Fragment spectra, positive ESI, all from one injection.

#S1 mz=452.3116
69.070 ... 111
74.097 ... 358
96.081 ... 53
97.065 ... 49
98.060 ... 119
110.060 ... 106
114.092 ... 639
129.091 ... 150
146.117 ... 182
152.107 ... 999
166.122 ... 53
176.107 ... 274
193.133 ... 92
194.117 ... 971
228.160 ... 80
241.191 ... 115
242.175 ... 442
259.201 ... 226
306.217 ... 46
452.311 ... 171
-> C24H42N3O5+; most likely C24H41N3O5 as [M+H]+. No structure assigned. It comes off at 351 s.
Assigned peaks: 69.070 C5H9+ | 74.097 C4H12N+ | 96.081 C6H10N+ | 97.065 C6H9O+ | 98.060 C5H8NO+ | 110.060 C6H8NO+ | 114.092 C6H12NO+ | 129.091 C7H13O2+ | 146.117 C7H16NO2+ | 152.107 C9H14NO+ | 166.122 C10H16NO+ | 176.107 C11H14NO+ | 193.133 C11H17N2O+ | 194.117 C11H16NO2+ | 228.160 C12H22NO3+ | 241.191 C13H25N2O2+ | 242.175 C13H24NO3+ | 259.201 C13H27N2O3+ | 452.311 precursor

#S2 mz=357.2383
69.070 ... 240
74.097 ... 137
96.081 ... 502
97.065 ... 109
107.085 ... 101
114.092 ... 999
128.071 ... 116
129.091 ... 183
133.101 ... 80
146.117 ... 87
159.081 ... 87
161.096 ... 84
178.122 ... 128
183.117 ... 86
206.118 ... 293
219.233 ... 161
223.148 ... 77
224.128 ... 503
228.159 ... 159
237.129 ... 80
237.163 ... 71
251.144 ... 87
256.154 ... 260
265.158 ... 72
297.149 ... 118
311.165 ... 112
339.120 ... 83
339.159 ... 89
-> Composition C18H33N2O5+; not identified further. It comes off at 392 s.
Assigned peaks: 69.070 C5H9+ | 74.097 C4H12N+ | 96.081 C6H10N+ | 97.065 C6H9O+ | 107.085 C8H11+ | 114.092 C6H12NO+ | 128.071 C6H10NO2+ | 129.091 C7H13O2+ | 133.101 C10H13+ | 146.117 C7H16NO2+ | 159.081 C11H11O+ | 161.096 C11H13O+ | 178.122 C11H16NO+ | 183.117 C14H15+ | 223.148 C17H19+ | 224.128 C12H18NO3+ | 228.159 C12H22NO3+

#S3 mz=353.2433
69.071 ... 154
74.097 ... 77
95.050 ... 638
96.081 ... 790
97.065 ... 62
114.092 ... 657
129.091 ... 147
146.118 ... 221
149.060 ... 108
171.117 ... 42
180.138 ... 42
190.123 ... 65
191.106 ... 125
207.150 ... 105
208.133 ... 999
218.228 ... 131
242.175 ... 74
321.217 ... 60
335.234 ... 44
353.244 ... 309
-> C19H33N2O4+; most likely C19H32N2O4 as [M+H]+. No structure assigned. Class: Fatty Acyls. It comes off at 398 s.
Assigned peaks: 69.071 C5H9+ | 74.097 C4H12N+ | 95.050 C6H7O+ | 96.081 C6H10N+ | 97.065 C6H9O+ | 114.092 C6H12NO+ | 129.091 C7H13O2+ | 146.118 C7H16NO2+ | 149.060 C9H9O2+ | 171.117 C13H15+ | 190.123 C12H16NO+ | 191.106 C12H15O2+ | 207.150 C12H19N2O+ | 208.133 C12H18NO2+ | 242.175 C13H24NO3+ | 335.234 C19H31N2O3+ (H2O lost) | 353.244 precursor

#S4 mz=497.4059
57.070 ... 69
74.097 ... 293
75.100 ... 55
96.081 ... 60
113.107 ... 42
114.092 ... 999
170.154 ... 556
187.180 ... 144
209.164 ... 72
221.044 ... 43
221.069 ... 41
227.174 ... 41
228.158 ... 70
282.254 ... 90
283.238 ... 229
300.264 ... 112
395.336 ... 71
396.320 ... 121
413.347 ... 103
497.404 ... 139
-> C27H53N4O4+; most likely C27H52N4O4 as [M+H]+. No structure assigned. Class: Fatty Acyls. It comes off at 385 s.
Assigned peaks: 57.070 C4H9+ | 74.097 C4H12N+ | 96.081 C6H10N+ | 113.107 C6H13N2+ | 114.092 C6H12NO+ | 170.154 C10H20NO+ | 187.180 C10H23N2O+ | 209.164 C12H21N2O+ | 282.254 C16H32N3O+ | 283.238 C16H31N2O2+ | 497.404 precursor

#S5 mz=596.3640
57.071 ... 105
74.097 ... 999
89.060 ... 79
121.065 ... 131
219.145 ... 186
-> Composition C28H54NO12+; not identified further. It comes off at 388 s.
Assigned peaks: 57.071 C4H9+ | 89.060 C4H9O2+ | 121.065 C8H9O+

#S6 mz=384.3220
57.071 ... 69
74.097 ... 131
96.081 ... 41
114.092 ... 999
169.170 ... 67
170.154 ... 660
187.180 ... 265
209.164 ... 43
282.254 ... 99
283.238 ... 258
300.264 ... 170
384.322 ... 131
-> C21H42N3O3+; most likely C21H41N3O3 as [M+H]+. No structure assigned. Class: Fatty Acyls. It comes off at 377 s.
Assigned peaks: 57.071 C4H9+ | 74.097 C4H12N+ | 96.081 C6H10N+ | 114.092 C6H12NO+ | 169.170 C10H21N2+ | 170.154 C10H20NO+ | 187.180 C10H23N2O+ | 282.254 C16H32N3O+ | 283.238 C16H31N2O2+ | 384.322 precursor

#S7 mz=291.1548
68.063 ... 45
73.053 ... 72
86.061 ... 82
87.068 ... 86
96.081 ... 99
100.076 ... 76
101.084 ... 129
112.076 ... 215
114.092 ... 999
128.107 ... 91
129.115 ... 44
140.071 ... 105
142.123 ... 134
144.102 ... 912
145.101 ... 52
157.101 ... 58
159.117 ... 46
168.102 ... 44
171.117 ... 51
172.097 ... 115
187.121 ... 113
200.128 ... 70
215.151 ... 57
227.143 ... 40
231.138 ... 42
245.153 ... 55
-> C12H23N2O6+; most likely C12H22N2O6 as [M+H]+. No structure assigned. It comes off at 387 s.
Assigned peaks: 86.061 C4H8NO+ | 96.081 C6H10N+ | 100.076 C5H10NO+ | 112.076 C6H10NO+ | 114.092 C6H12NO+ | 128.107 C7H14NO+ | 140.071 C7H10NO2+ | 142.123 C8H16NO+ | 144.102 C7H14NO2+ | 145.101 C11H13+ | 168.102 C9H14NO2+ | 172.097 C8H14NO3+

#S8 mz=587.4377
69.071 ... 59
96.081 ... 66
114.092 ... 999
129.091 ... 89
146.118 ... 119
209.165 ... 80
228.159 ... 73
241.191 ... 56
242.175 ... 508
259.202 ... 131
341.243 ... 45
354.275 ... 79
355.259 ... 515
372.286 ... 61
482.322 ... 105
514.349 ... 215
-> C30H59N4O7+; most likely C30H55N3O7 as [M+NH4]+. No structure assigned. It comes off at 357 s.
Assigned peaks: 69.071 C5H9+ | 96.081 C6H10N+ | 114.092 C6H12NO+ | 129.091 C7H13O2+ | 146.118 C7H16NO2+ | 209.165 C12H21N2O+ | 228.159 C12H22NO3+ | 241.191 C13H25N2O2+ | 242.175 C13H24NO3+ | 259.202 C13H27N2O3+ | 354.275 C19H36N3O3+ | 514.349 C26H48N3O7+ (C4H11N lost)

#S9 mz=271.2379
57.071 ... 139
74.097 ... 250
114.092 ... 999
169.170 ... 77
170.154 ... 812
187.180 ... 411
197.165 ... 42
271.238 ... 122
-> C15H31N2O2+; most likely C15H30N2O2 as [M+H]+. No structure assigned. Class: Fatty Acyls. It comes off at 365 s.
Assigned peaks: 57.071 C4H9+ | 74.097 C4H12N+ | 114.092 C6H12NO+ | 169.170 C10H21N2+ | 170.154 C10H20NO+ | 187.180 C10H23N2O+ (C5H8O lost) | 197.165 C11H21N2O+ (C4H10O lost) | 271.238 precursor
Ranked candidates for C15H30N2O2 [M+H]+: 0.08 CC(C)CNC(=O)CCCCCNC(=O)CC(C)C (in silico) | 0.04 CCCCNC(=O)CCCCCNC(=O)CCCC (in silico) | 0.88 not listed

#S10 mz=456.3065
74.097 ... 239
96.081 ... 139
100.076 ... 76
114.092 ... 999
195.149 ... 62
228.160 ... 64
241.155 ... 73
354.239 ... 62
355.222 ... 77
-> Formula C23H41N3O6 ([M+H]+), rings plus double bonds: 5. No structure assigned. It comes off at 344 s.
Assigned peaks: 74.097 C4H12N+ | 96.081 C6H10N+ | 100.076 C5H10NO+ | 114.092 C6H12NO+ | 195.149 C11H19N2O+ | 228.160 C12H22NO3+ | 241.155 C12H21N2O3+ | 354.239 C18H32N3O4+

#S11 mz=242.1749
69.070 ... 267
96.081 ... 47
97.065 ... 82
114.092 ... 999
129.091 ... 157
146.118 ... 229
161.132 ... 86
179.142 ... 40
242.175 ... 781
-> Level 3: related to the [M+H]+ ion of a known compound, CCCCC(=O)NCCCCCC(=O)O, with +C2H2 (+26.0157 Da). 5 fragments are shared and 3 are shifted. Likely C13H23NO3, observed as [M+H]+. The formula is firmer than the structure. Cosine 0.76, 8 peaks. It comes off at 345 s.
Assigned peaks: 69.070 C5H9+ | 96.081 C6H10N+ | 97.065 C6H9O+ | 114.092 C6H12NO+ | 242.175 precursor

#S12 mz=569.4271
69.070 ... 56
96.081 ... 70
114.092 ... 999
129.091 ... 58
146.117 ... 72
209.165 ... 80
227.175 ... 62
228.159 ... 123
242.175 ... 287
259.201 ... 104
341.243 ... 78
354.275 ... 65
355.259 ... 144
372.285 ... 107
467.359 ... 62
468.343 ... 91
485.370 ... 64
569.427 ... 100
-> C30H57N4O6+; most likely C30H56N4O6 as [M+H]+. No structure assigned. Class: Fatty Acyls. It comes off at 386 s.
Assigned peaks: 69.070 C5H9+ | 96.081 C6H10N+ | 114.092 C6H12NO+ | 129.091 C7H13O2+ | 146.117 C7H16NO2+ | 209.165 C12H21N2O+ | 227.175 C12H23N2O2+ | 228.159 C12H22NO3+ | 259.201 C13H27N2O3+ | 468.343 C25H46N3O5+ | 569.427 precursor
Ranked candidates for C30H56N4O6 [M+H]+: 0.14 CCCCC(=O)NCCCCCC(=O)NCCCCCC(=O)NCCCCCC(=O)NCCCCCC(=O)OC (in silico) | 0.86 not listed

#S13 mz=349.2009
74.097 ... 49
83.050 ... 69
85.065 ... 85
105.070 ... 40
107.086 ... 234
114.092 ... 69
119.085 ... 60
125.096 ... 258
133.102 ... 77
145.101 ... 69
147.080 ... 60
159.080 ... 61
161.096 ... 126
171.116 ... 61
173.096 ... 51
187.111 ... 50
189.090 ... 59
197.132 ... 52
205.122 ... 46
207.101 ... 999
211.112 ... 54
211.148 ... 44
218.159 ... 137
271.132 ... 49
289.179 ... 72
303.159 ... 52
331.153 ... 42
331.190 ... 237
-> Composition C20H29O5+; not identified further. It comes off at 406 s.
Assigned peaks: 83.050 C5H7O+ | 85.065 C5H9O+ | 105.070 C8H9+ | 107.086 C8H11+ | 119.085 C9H11+ | 125.096 C8H13O+ | 133.102 C10H13+ | 145.101 C11H13+ | 147.080 C10H11O+ | 159.080 C11H11O+ | 161.096 C11H13O+ | 173.096 C12H13O+ | 197.132 C15H17+ | 205.122 C13H17O2+ | 207.101 C12H15O3+ | 211.148 C16H19+

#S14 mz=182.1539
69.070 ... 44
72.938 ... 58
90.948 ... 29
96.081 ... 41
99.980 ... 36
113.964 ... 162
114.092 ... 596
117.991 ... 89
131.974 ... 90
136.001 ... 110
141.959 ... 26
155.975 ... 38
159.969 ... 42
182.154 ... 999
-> Composition C11H20NO+; not identified further. It comes off at 382 s.
Assigned peaks: 69.070 C5H9+ | 96.081 C6H10N+ (C5H10O lost) | 114.092 C6H12NO+ (C5H8 lost) | 182.154 precursor
Ranked candidates: 0.12 N-cyclopentylcyclopentanecarboxamide, O=C(NC1CCCC1)C1CCCC1 as [M+H]+ | 0.08 1-cyclopentylazepan-2-one, O=C1CCCCCN1C1CCCC1 as [M+H]+ | 0.03 6-(cyclopentylamino)hexanoic acid, O=C(O)CCCCCNC1CCCC1 as [M+H-H2O]+ | 0.77 not listed

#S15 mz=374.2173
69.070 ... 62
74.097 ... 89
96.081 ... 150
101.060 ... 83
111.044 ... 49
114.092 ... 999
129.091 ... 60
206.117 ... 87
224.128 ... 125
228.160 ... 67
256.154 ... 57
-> C18H32NO7+; most likely C18H31NO7 as [M+H]+. No structure assigned. It comes off at 348 s.
Assigned peaks: 69.070 C5H9+ | 74.097 C4H12N+ | 96.081 C6H10N+ | 101.060 C5H9O2+ | 111.044 C6H7O2+ | 114.092 C6H12NO+ | 129.091 C7H13O2+ | 224.128 C12H18NO3+ | 228.160 C12H22NO3+ | 256.154 C13H22NO4+

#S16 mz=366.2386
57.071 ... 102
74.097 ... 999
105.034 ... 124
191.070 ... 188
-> Best ion formula, uncertain: C19H32N3O4+. This ion alone may not settle the call. It comes off at 339 s.
Assigned peaks: 57.071 C4H9+ | 74.097 C4H12N+ | 105.034 C7H5O+ | 191.070 C11H11O3+

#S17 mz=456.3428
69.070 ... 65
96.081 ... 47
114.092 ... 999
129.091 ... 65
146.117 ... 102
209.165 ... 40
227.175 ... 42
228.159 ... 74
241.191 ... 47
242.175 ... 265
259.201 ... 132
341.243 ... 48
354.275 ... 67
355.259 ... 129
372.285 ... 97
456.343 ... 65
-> C24H46N3O5+; most likely C24H45N3O5 as [M+H]+. No structure assigned. Class: Fatty Acyls. It comes off at 379 s.
Assigned peaks: 69.070 C5H9+ | 96.081 C6H10N+ | 114.092 C6H12NO+ | 129.091 C7H13O2+ | 146.117 C7H16NO2+ | 209.165 C12H21N2O+ | 227.175 C12H23N2O2+ | 228.159 C12H22NO3+ | 241.191 C13H25N2O2+ | 242.175 C13H24NO3+ | 259.201 C13H27N2O3+ | 456.343 precursor

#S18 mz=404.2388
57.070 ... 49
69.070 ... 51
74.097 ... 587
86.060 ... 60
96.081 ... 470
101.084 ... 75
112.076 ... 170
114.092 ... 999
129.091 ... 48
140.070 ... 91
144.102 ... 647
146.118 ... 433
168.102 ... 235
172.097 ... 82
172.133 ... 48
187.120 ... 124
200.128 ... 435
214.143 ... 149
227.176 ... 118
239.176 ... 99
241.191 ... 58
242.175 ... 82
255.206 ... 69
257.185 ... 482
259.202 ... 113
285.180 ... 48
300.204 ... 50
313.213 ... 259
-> C18H34N3O7+; most likely C18H33N3O7 as [M+H]+. No structure assigned. It comes off at 393 s.
Assigned peaks: 57.070 C4H9+ | 69.070 C5H9+ | 74.097 C4H12N+ | 86.060 C4H8NO+ | 96.081 C6H10N+ | 112.076 C6H10NO+ | 114.092 C6H12NO+ | 129.091 C7H13O2+ | 140.070 C7H10NO2+ | 144.102 C7H14NO2+ | 146.118 C7H16NO2+ | 168.102 C9H14NO2+ | 172.097 C8H14NO3+ | 172.133 C9H18NO2+ | 200.128 C10H18NO3+ | 214.143 C11H20NO3+ | 227.176 C12H23N2O2+ | 239.176 C13H23N2O2+ | 259.202 C13H27N2O3+ | 313.213 C16H29N2O4+ (C2H5NO3 lost)

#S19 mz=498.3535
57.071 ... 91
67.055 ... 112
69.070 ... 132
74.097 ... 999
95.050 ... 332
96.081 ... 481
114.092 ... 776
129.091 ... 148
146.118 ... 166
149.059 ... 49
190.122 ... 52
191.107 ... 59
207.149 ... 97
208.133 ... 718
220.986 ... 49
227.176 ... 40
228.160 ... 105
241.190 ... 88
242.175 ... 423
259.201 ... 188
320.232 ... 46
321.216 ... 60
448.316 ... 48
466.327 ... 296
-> C26H48N3O6+; most likely C26H47N3O6 as [M+H]+. No structure assigned. Class: Fatty Acyls. It comes off at 359 s.
Assigned peaks: 57.071 C4H9+ | 67.055 C5H7+ | 69.070 C5H9+ | 74.097 C4H12N+ | 95.050 C6H7O+ | 96.081 C6H10N+ | 114.092 C6H12NO+ | 129.091 C7H13O2+ | 146.118 C7H16NO2+ | 149.059 C9H9O2+ | 191.107 C12H15O2+ | 207.149 C12H19N2O+ | 208.133 C12H18NO2+ | 227.176 C12H23N2O2+ | 228.160 C12H22NO3+ | 242.175 C13H24NO3+

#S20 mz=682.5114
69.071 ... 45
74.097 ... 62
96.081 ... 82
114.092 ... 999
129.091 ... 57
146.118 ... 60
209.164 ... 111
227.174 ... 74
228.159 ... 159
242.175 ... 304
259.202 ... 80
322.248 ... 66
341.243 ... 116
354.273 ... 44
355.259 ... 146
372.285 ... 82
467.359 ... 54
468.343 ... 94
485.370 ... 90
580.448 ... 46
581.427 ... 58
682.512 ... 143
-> C36H68N5O7+; most likely C36H67N5O7 as [M+H]+. No structure assigned. Class: Fatty Acyls. It comes off at 392 s.
Assigned peaks: 69.071 C5H9+ | 74.097 C4H12N+ | 96.081 C6H10N+ | 114.092 C6H12NO+ | 129.091 C7H13O2+ | 146.118 C7H16NO2+ | 209.164 C10H19N5+• | 228.159 C12H22NO3+ | 242.175 C13H24NO3+ | 259.202 C13H27N2O3+ | 341.243 C16H31N5O3+• | 354.273 C14H36N5O5+ | 355.259 C19H35N2O4+ | 468.343 C25H46N3O5+ | 485.370 C25H49N4O5+ | 581.427 C31H57N4O6+ | 682.512 precursor

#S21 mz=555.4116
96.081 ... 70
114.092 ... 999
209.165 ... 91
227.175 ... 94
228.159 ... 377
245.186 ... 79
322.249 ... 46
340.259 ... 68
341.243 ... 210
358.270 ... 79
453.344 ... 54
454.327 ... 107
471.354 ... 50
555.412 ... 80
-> C29H55N4O6+; most likely C29H54N4O6 as [M+H]+. No structure assigned. It comes off at 334 s.
Assigned peaks: 96.081 C6H10N+ | 114.092 C6H12NO+ | 209.165 C12H21N2O+ | 227.175 C12H23N2O2+ | 228.159 C12H22NO3+ | 245.186 C12H25N2O3+ | 453.344 C24H45N4O4+ | 555.412 precursor
Ranked candidates for C29H54N4O6 [M+H]+: 0.16 CCCCC(=O)NCCCCCC(=O)NCCCCCC(=O)NCCCCCC(=O)NCCCCCC(=O)O (in silico) | 0.84 not listed

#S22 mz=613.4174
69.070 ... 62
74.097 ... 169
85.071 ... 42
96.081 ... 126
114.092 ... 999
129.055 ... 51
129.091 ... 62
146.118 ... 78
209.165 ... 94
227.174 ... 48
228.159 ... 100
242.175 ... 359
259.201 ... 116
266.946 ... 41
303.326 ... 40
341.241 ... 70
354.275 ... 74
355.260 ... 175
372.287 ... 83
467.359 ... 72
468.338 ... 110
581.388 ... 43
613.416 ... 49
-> C31H57N4O8+; most likely C31H56N4O8 as [M+H]+. No structure assigned. Class: Fatty Acyls. It comes off at 350 s.
Assigned peaks: 69.070 C5H9+ | 74.097 C4H12N+ | 96.081 C6H10N+ | 114.092 C6H12NO+ | 129.055 C6H9O3+ | 129.091 C7H13O2+ | 146.118 C7H16NO2+ | 209.165 C12H21N2O+ | 341.241 C13H33N4O6+ | 355.260 C19H35N2O4+ | 372.287 C19H38N3O4+ | 613.416 precursor

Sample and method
Source given for the study: environmental samples
Instrument: Q Exactive
Preparation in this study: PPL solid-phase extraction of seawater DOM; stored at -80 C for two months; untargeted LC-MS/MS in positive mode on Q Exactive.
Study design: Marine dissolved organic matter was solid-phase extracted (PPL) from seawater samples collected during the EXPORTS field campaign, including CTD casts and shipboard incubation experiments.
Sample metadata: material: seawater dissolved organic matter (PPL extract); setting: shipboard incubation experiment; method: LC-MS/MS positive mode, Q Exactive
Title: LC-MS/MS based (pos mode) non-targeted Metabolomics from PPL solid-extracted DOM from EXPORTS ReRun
